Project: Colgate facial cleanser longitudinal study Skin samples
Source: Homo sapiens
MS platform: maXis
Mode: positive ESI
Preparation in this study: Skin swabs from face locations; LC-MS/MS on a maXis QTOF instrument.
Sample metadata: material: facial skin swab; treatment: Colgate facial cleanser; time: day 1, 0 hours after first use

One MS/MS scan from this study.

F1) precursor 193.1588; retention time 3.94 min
mz:95.0838 height:113
mz:109.1022 height:309 label:C8H13+ (C5H8O lost)
mz:119.0853 height:129 label:C9H11+ (C4H10O lost)
mz:135.1172 height:658 label:C10H15+ (C3H6O lost)
mz:136.0107 height:193
mz:160.1360 height:166
mz:161.0569 height:183
mz:174.9567 height:164
mz:175.1480 height:475 label:C13H19+ (H2O lost)
mz:193.1593 height:999 label:C13H21O+ (precursor)
Assignment: Likely formula C13H20O ([M+H]+, ion C13H21O+).
Structure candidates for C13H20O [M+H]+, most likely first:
Ionone, CC(=O)C=CC1C(C)=CCCC1(C)C, p=0.17
beta-ionone, CC(=O)C=CC1=C(C)CCCC1(C)C, p=0.10
4-(2,2,4-trimethylcyclohex-3-en-1-yl)but-3-en-2-one, CC(=O)C=CC1CCC(C)=CC1(C)C, p=0.10
4-[(5S,6R)-2,5,6-trimethylcyclohexen-1-yl]but-3-en-2-one, CC(=O)C=CC1=C(C)CCC(C)C1C, p=0.03
none of these, p=0.60
